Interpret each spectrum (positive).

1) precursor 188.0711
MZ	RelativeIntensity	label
86.098	0.06
91.053	0.03	C7H7+ (loss of C4H3NO2)
102.022	0.03
118.064	0.09	C8H8N+ (loss of C3H2O2)
121.082	0.03
125.989	0.04
127.075	0.05
132.102	0.11
134.864	0.03
141.091	0.03
142.063	0.04
142.986	0.03
143.092	0.03
143.118	0.08
144.079	0.15
146.060	0.50	C9H8NO+ (loss of C2H2O)
147.067	0.08
151.073	0.03
160.083	0.03
167.014	0.04
169.082	0.03
170.062	0.10	C11H8NO+ (loss of H2O)
170.087	0.03
171.007	0.03
171.066	0.03
171.107	0.04
185.008	0.03
188.071	1.00	C11H10NO2+ (precursor)
Which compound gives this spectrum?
The ion is C11H10NO2+. RT 0.9 min.

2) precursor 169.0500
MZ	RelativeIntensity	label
81.069	0.03	C6H9+ (loss of C2O4)
93.034	0.04	C6H5O+ (loss of C2H4O3)
96.981	0.03
109.028	0.10	C6H5O2+ (loss of C2H4O2)
109.066	0.04
110.089	0.03
111.041	0.05
112.013	0.04
123.079	0.05
124.022	0.04
125.059	0.05	C7H9O2+ (loss of CO2)
126.030	0.07
126.062	0.04
132.055	0.03
140.988	0.03
141.055	0.36	C7H9O3+ (loss of CO)
143.002	0.03
146.048	0.03
147.002	0.04
149.966	0.03
151.076	0.09
153.099	0.03
154.062	0.03
155.032	0.04
155.052	0.04
158.042	0.04
167.091	0.03
169.050	1.00	C8H9O4+ (precursor)
What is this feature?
The ion is C8H9O4+. RT 2.2 min.

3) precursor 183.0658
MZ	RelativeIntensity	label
77.040	0.07	C6H5+
95.051	0.25
97.966	0.13
105.070	0.07	C8H9+ (loss of CH2O4)
109.066	0.09	C7H9O+ (loss of C2H2O3)
109.103	0.06
113.963	0.13
114.057	0.06
119.086	0.08
123.045	0.81	C7H7O2+ (loss of C2H4O2)
124.050	0.17
124.992	0.08
125.062	0.07
140.047	0.30
141.958	0.07
155.070	0.42	C8H11O3+ (loss of CO)
156.075	0.07
160.061	0.10
161.101	0.09
165.093	0.09
165.129	0.12
167.107	0.08
167.143	0.08
171.075	0.09
172.087	0.09
173.070	0.08
180.052	0.06
183.066	1.00	C9H11O4+ (precursor)
What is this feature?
C9H11O4+; most likely C9H10O4 as [M+H]+. No structure assigned. RT 2.7 min.
Chance of each structure for C9H10O4 [M+H]+: 0.25 Syringaldehyde, COc1cc(C=O)cc(OC)c1O; 0.07 2-hydroxy-4,6-dimethoxybenzaldehyde, COc1cc(O)c(C=O)c(OC)c1; 0.68 other

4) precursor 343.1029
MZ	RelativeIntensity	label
105.033	0.08	C7H5O+
127.040	0.04	C6H7O3+
163.077	0.08	C10H11O2+
181.050	1.00	C9H9O4+
182.053	0.09
185.163	0.04
199.063	0.08
325.093	0.10	C15H17O8+ (loss of H2O)
341.265	0.04
343.103	0.11	C15H19O9+ (precursor)
What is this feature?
The ion is C15H19O9+. RT 2.9 min.

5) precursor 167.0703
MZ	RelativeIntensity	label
77.038	0.05	C6H5+ (loss of C3H6O3)
79.054	0.05	C6H7+ (loss of C3H4O3)
84.959	0.05
105.033	1.00	C7H5O+ (loss of C2H6O2)
106.037	0.10
122.103	0.05
123.043	0.12	C7H7O2+ (loss of C2H4O)
140.041	0.04
141.097	0.04
146.032	0.06
148.009	0.05
149.067	0.08
149.094	0.06
159.061	0.04
167.071	0.18	C9H11O3+ (precursor)
Annotation?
C9H11O3+; most likely C9H10O3 as [M+H]+. No structure assigned. RT 3.0 min.
Chance of each structure for C9H10O3 [M+H]+: 0.29 2-Hydroxyethyl benzoate, O=C(OCCO)c1ccccc1; 0.71 other

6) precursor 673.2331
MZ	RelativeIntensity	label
153.052	0.05
155.070	0.07	C8H11O3+
181.049	1.00	C9H9O4+
182.053	0.13
185.080	0.10	C9H13O4+
199.061	0.06	C9H11O5+
251.091	0.08	C13H15O5+
295.119	0.06	C15H19O6+
325.090	0.06	C15H17O8+
331.144	0.04
343.103	0.14	C15H19O9+
344.106	0.04
489.166	0.04
671.345	0.05
What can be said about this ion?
C30H41O17+; most likely C30H40O17 as [M+H]+. No structure assigned. Class: Tannins. RT 3.1 min.

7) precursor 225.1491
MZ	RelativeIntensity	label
95.083	0.07
99.043	0.10	C5H7O2+
101.062	0.05
105.030	0.06
105.067	0.05
109.102	0.12	C8H13+
112.081	0.05
119.087	0.07	C9H11+
123.122	0.07
127.116	0.12
135.080	0.06	C9H11O+ (loss of C4H10O2)
137.095	0.21	C9H13O+ (loss of C4H8O2)
139.080	0.05
147.079	0.08	C10H11O+ (loss of C3H10O2)
147.116	0.07	C11H15+ (loss of C2H6O3)
149.095	0.13	C10H13O+ (loss of C3H8O2)
151.113	0.06	C10H15O+ (loss of C3H6O2)
165.127	0.06	C11H17O+ (loss of C2H4O2)
177.005	0.08
189.129	0.12	C13H17O+ (loss of 2 H2O)
191.145	0.05
198.073	0.05
207.101	0.07
207.138	1.00	C13H19O2+ (loss of H2O)
208.142	0.14
209.155	0.18
215.092	0.09
225.149	0.60	C13H21O3+ (precursor)
Identity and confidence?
C13H21O3+; most likely C13H20O3 as [M+H]+. No structure assigned. RT 3.2 min.

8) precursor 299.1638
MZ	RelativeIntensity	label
99.043	0.14	C5H7O2+
128.114	0.08
149.062	0.11
152.062	0.09
153.096	0.11
159.114	0.09
167.086	0.09	C13H11+
178.077	0.10
183.079	0.14	C13H11O+
189.130	0.14
193.062	0.14
197.059	0.29	C13H9O2+
198.186	0.23
199.074	0.15	C13H11O2+
209.064	0.09
210.069	0.11
211.077	0.75	C14H11O2+ (loss of C5H12O)
212.081	0.20
213.092	0.09	C14H13O2+ (loss of C5H10O)
221.101	0.08
225.090	0.27	C15H13O2+ (loss of C4H10O)
241.137	0.11
263.155	0.09
265.136	0.13
275.089	0.09
281.153	1.00	C19H21O2+ (loss of H2O)
282.156	0.23
299.164	0.22	C19H23O3+ (precursor)
Annotation?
The ion is C19H23O3+. RT 3.7 min.

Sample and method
Source: Homo sapiens
Acquired on: maXis (Bruker Daltonics maXis series)
Study design: Human stool samples were profiled to compare high and low biomass swab and extraction approaches by LC-MS/MS. Runs include a dilution series of a stool sample and plate-based swab extractions.
Preparation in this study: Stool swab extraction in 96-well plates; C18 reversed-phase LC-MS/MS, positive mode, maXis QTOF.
Material: human stool
Title: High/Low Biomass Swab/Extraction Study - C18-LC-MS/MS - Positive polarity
